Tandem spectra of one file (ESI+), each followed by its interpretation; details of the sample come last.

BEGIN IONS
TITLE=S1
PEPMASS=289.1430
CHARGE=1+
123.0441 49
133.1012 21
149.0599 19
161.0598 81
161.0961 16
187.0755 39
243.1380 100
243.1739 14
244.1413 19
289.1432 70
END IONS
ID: Fragment formulas: 243.1380 C16H19O2+, 161.0598 C10H9O2+, 123.0441 C7H7O2+. C17H21O4+; most likely C17H20O4 as [M+H]+. No structure assigned. It comes off at 3.1 min.

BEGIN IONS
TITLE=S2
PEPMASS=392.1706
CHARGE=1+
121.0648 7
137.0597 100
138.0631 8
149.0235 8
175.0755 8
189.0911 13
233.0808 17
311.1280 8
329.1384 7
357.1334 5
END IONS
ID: Fragments: 329.1384 C19H21O5+, 311.1280 C19H19O4+, 233.0808 C13H13O4+, 189.0911 C12H13O2+, 175.0755 C11H11O2+, 137.0597 C8H9O2+. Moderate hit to Nortrachelogenin, COc1cc(CC2COC(=O)C2(O)Cc2ccc(O)c(OC)c2)ccc1O; C20H22O7 as [M+NH4]+. The formula is firmer than the structure. It comes off at 3.1 min.

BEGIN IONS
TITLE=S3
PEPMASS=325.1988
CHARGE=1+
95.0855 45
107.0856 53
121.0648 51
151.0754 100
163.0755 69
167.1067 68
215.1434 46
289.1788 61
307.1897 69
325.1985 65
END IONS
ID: Unknown. It comes off at 3.1 min.

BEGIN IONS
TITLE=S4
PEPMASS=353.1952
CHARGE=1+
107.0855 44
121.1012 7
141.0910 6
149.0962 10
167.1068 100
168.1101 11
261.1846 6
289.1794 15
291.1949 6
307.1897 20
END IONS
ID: C19H29O6+; most likely C19H28O6 as [M+H]+. No structure assigned. It comes off at 3.1 min.

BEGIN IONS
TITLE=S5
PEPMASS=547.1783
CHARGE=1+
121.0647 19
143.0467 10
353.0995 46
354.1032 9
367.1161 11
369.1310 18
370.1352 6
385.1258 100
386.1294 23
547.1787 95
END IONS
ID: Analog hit: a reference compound | COC(=O)C1=COC(OC2OC(CO)C(O)C(O)C2O)C(=CCOC(=O)C=Cc2ccccc2)C1CC(=O)OCCc1ccc(O)cc1 | [M+Na]+ | delta -146.0368 | -C9H6O2. Formula C25H32O12, [M+Na]+. The link is tentative. It comes off at 3.2 min.

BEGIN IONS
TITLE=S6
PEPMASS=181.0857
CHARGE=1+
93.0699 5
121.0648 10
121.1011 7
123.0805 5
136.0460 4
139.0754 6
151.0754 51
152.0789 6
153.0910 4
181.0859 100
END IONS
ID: Main product ions: 151.0754 C9H11O2+, 139.0754 C8H11O2+, 121.0648 C8H9O+. Ion formula C10H13O3+; adduct and structure open. It comes off at 3.2 min.

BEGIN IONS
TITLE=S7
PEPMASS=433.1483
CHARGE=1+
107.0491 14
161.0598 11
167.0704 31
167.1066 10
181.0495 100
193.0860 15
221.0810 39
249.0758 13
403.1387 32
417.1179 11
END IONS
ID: Fragment formulas: 403.1387 C21H23O8+, 221.0810 C12H13O4+, 193.0860 C11H13O3+, 181.0495 C9H9O4+, 167.0704 C9H11O3+, 107.0491 C7H7O+. Ion formula C22H25O9+; adduct and structure open. It comes off at 3.2 min.

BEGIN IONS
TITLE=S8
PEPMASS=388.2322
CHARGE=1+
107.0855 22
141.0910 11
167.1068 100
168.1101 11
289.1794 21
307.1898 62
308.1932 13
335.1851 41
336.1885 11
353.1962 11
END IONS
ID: Main product ions: 353.1962 C19H29O6+, 335.1851 C19H27O5+, 307.1898 C18H27O4+, 289.1794 C18H25O3+, 167.1068 C10H15O2+, 107.0855 C8H11+. C19H34NO7+; most likely C19H30O7 as [M+NH4]+. No structure assigned. It comes off at 3.2 min.

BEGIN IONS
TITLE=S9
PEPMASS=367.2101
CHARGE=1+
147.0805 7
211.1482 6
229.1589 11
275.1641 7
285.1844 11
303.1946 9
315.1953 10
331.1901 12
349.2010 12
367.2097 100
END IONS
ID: Ion formula probably C20H31O6+. It comes off at 3.2 min.

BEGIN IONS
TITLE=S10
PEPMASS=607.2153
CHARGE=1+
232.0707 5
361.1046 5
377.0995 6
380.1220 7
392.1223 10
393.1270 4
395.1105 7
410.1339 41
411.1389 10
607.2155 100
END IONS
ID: C31H36NaO11+; most likely C31H36O11 as [M+Na]+. No structure assigned. Class: 2-arylbenzofuran flavonoids. It comes off at 3.2 min.
Structure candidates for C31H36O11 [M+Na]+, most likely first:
  buddlenol B, COc1cc(C(O)C(CO)Oc2c(OC)cc(C3Oc4c(OC)cc(C=CCO)cc4C3CO)cc2OC)ccc1O (47%)
  something else (53%)

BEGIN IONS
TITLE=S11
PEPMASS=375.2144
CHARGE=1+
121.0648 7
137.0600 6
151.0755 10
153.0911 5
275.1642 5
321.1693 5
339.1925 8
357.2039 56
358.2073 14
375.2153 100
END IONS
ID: C20H32NaO5+; most likely C20H32O5 as [M+Na]+. No structure assigned. It comes off at 3.2 min.
Structure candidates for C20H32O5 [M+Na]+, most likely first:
  Prostaglandin E2, CCCCCC(O)C=CC1C(O)CC(=O)C1CC=CCCCC(=O)O (17%)
  CC(C)C1CC2C3(C)CC4(O)OC(C5C(C)C(O)CC53O)C2(O)C14C (9%)
  Isograyanotoxin II, CC1=C2CCC3C(O)C2(CC(O)C2(O)C1CC(O)C2(C)C)CC3(C)O (5%)
  CC(C)C1C(O)C2C3(C)CC4(O)OC(C5C(C)CCC53O)C2(O)C14C (4%)
  something else (65%)

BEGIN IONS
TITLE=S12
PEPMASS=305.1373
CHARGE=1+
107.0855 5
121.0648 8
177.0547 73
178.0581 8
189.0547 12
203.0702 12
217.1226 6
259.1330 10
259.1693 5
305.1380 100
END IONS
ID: Main product ions: 259.1330 C16H19O3+, 217.1226 C14H17O2+, 203.0702 C12H11O3+, 189.0547 C11H9O3+, 177.0547 C10H9O3+, 121.0648 C8H9O+. C17H21O5+; most likely C17H20O5 as [M+H]+. No structure assigned. Class: Prenol lipids. It comes off at 3.2 min.
Structure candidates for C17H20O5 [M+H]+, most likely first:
  CC1(C(=O)O)CCCC2(C)c3cc(O)c(O)cc3C(=O)CC12 (in silico) (9%)
  CC1(C(=O)O)CCCC2(C)c3ccc(O)c(O)c3C(=O)CC12 (in silico) (6%)
  something else (85%)

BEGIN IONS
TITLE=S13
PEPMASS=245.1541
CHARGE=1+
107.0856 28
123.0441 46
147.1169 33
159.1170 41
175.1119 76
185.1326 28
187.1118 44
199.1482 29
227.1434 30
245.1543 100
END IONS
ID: Ion formula C16H21O2+; adduct and structure open. It comes off at 3.2 min.

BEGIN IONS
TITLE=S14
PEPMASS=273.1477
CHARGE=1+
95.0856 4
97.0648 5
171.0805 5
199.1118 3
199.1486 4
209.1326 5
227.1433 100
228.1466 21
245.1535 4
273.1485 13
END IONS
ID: Ion formula C17H21O3+; adduct and structure open. It comes off at 3.2 min.

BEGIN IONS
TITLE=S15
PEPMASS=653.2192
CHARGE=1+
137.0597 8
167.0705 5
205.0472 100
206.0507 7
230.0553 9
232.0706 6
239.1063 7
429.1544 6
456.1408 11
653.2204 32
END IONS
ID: Fragment formulas: 205.0472 C9H10NaO4+, 137.0597 C8H9O2+. C32H38NaO13+; most likely C32H38O13 as [M+Na]+. No structure assigned. It comes off at 3.2 min.

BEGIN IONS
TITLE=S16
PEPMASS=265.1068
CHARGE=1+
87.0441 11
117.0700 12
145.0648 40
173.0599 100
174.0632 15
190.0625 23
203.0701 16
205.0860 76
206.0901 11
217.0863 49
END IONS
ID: Ion formula C14H17O5+; adduct and structure open. It comes off at 3.2 min.

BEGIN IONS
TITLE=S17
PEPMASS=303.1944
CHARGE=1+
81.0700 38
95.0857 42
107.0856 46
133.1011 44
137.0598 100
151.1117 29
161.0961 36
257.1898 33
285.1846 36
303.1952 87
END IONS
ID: Peaks explained: 133.1011 C10H13+, 107.0856 C8H11+, 95.0857 C7H11+. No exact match. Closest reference: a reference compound, CC1CCC2(CO)C(C(=O)O)=CCCC2C1(C)CCC(CO)CCO ([M+H-2H2O]+ 319.2268), shifted by -16.0313 (-CH4). Ion formula C19H27O3+. The scaffold is a hypothesis. It comes off at 3.3 min.

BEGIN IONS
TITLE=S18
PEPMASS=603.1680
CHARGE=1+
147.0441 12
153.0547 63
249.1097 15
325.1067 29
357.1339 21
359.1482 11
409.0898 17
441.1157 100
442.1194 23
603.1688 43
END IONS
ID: C27H32NaO14+; most likely C27H32O14 as [M+Na]+. No structure assigned. It comes off at 3.3 min.

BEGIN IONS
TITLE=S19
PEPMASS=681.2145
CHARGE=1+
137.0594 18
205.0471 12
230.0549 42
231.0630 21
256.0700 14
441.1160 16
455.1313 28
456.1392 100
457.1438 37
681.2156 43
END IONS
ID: C33H38NaO14+; most likely C33H38O14 as [M+Na]+. No structure assigned. It comes off at 3.3 min.

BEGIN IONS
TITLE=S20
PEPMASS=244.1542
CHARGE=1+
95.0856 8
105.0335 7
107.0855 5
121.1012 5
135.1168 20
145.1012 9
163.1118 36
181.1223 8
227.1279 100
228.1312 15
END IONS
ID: Assigned ions: 227.1279 C12H19O4+, 163.1118 C11H15O+. Ion formula C12H22NO4+; adduct and structure open. It comes off at 3.3 min.

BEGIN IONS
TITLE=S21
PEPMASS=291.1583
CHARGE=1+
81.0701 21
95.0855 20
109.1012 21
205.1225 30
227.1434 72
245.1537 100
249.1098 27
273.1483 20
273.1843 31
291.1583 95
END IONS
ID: Assigned ions: 245.1537 C16H21O2+, 227.1434 C16H19O+, 205.1225 C13H17O2+, 109.1012 C8H13+. Ion formula C17H23O4+; adduct and structure open. It comes off at 3.3 min.

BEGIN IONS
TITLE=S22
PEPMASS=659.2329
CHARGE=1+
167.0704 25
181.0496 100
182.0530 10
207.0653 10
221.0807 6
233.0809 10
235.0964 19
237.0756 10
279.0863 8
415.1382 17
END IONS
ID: Main product ions: 415.1382 C22H23O8+, 235.0964 C13H15O4+, 181.0496 C9H9O4+, 167.0704 C9H11O3+. C33H39O14+; most likely C33H38O14 as [M+H]+. No structure assigned. Class: Furanoid lignans. It comes off at 3.3 min.

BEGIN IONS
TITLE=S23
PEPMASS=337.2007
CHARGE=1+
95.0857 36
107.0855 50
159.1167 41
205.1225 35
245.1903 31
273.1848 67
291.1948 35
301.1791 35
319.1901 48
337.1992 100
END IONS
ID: Fragment formulas: 319.1901 C19H27O4+, 273.1848 C18H25O2+, 107.0855 C8H11+. C19H29O5+; most likely C19H28O5 as [M+H]+. No structure assigned. It comes off at 3.3 min.

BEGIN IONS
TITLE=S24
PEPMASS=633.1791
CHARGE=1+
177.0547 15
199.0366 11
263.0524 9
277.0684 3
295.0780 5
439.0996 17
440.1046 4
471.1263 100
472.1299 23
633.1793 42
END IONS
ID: C28H34NaO15+; most likely C28H34O15 as [M+Na]+. No structure assigned. It comes off at 3.3 min.
Structure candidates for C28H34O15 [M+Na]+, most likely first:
  COC(=O)CC1C(C(=O)OC)=COC(OC2OC(CO)C(O)C(O)C2O)C1=CCOC(=O)C=Cc1ccc(O)c(OC)c1 (in silico) (15%)
  something else (85%)

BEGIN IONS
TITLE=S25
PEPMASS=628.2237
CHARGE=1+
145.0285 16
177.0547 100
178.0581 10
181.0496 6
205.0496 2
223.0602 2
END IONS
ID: Fragments: 181.0496 C9H9O4+, 177.0547 C10H9O3+, 145.0285 C9H5O2+. C28H38NO15+; most likely C28H34O15 as [M+NH4]+. No structure assigned. It comes off at 3.3 min.

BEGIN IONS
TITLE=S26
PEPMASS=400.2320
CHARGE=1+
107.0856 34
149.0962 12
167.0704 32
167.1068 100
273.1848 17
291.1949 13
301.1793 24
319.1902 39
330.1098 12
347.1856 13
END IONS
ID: C20H34NO7+; most likely C20H30O7 as [M+NH4]+. No structure assigned. It comes off at 3.4 min.

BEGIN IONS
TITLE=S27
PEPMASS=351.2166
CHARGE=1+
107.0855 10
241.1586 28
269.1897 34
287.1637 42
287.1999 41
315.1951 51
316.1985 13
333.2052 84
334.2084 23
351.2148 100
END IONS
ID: Ion formula C20H31O5+; adduct and structure open. It comes off at 3.4 min.

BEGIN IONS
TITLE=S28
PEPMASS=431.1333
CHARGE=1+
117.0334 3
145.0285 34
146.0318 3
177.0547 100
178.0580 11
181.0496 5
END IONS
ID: Fragment formulas: 181.0496 C9H9O4+, 177.0547 C10H9O3+, 145.0285 C9H5O2+. C22H23O9+; most likely C22H22O9 as [M+H]+. No structure assigned. It comes off at 3.4 min.
Structure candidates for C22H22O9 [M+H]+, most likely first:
  COc1cc(C=CC(=O)OCC(CO)OC(=O)C=Cc2ccc(O)c(O)c2)ccc1O (25%)
  COc1cc(C=CC(=O)OCC(O)COC(=O)C=Cc2ccc(O)c(O)c2)ccc1O (in silico) (9%)
  something else (66%)

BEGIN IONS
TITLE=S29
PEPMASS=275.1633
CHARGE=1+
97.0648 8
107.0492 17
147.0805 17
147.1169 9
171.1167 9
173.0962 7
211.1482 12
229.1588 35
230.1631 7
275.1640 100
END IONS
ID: Ion formula C17H23O3+; adduct and structure open. It comes off at 3.4 min.

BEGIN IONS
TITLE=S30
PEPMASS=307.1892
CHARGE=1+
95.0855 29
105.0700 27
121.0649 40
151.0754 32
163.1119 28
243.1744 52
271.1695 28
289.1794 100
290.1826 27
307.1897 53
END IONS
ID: Ion formula probably C18H27O4+. It comes off at 3.4 min.

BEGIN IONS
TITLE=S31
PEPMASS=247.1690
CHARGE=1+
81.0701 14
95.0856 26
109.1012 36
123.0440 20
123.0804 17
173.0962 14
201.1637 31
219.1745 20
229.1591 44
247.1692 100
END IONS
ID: Peaks explained: 229.1591 C16H21O+, 109.1012 C8H13+. Ion formula C16H23O2+; adduct and structure open. It comes off at 3.4 min.

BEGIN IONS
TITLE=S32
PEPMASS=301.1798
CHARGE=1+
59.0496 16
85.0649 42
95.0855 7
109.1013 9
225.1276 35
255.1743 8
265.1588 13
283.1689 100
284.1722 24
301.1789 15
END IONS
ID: Fragment formulas: 283.1689 C19H23O2+, 265.1588 C19H21O+, 225.1276 C16H17O+, 109.1013 C8H13+, 85.0649 C5H9O+, 59.0496 C3H7O+. Ion formula C19H25O3+; adduct and structure open. Possibly an in-source product of S26. It comes off at 3.4 min.

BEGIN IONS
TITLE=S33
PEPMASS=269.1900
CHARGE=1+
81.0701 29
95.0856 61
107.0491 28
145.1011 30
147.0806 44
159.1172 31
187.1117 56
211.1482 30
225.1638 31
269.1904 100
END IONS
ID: Peaks explained: 187.1117 C13H15O+, 159.1172 C12H15+, 147.0806 C10H11O+, 95.0856 C7H11+. Ion formula C19H25O+; adduct and structure open. May be an in-source fragment of S27. It comes off at 3.4 min.

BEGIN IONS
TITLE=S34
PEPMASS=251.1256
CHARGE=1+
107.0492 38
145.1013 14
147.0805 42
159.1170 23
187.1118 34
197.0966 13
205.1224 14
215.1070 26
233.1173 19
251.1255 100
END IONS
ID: Ion formula C12H20NaO4+; adduct and structure open. This ion alone may not settle the call. It comes off at 3.4 min.

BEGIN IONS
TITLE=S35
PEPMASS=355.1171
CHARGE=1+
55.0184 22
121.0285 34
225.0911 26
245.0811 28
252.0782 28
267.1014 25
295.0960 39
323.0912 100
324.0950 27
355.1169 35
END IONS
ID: C20H19O6+; most likely C20H18O6 as [M+H]+. No structure assigned. It comes off at 3.5 min.

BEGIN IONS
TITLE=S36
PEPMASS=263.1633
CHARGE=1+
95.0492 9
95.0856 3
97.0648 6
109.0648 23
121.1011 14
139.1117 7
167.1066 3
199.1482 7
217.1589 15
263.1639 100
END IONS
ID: Ion formula C16H23O3+; adduct and structure open. It comes off at 3.5 min.

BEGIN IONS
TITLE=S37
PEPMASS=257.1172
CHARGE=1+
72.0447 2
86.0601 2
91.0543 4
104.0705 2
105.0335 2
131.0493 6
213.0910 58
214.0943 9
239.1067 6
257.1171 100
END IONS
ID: Ion formula C16H17O3+; adduct and structure open. It comes off at 3.5 min.

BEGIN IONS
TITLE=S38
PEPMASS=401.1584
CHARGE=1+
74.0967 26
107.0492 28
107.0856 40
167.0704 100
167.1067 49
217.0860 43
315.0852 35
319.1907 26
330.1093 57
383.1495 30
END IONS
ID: Peaks explained: 167.1067 C10H15O2+, 167.0704 C9H11O3+. Ion formula probably C22H25O7+. It comes off at 3.6 min.
Structure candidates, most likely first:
  syringaresinol, COc1cc(C2OCC3C(c4cc(OC)c(O)c(OC)c4)OCC23)cc(OC)c1O as [M+H-H2O]+ (26%)
  C=C1C(=C)C(c2cc(OC)c(O)c(OC)c2)OC1c1cc(OC)c(O)c(OC)c1 as [M+H]+ (4%)
  something else (70%)

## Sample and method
Species: Mus musculus
MS platform: Q Exactive
Preparation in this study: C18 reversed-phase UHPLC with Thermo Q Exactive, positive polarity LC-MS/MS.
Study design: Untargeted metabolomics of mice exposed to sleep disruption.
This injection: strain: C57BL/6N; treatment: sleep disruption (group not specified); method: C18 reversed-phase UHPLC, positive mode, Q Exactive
Study: ONR MouseStudy
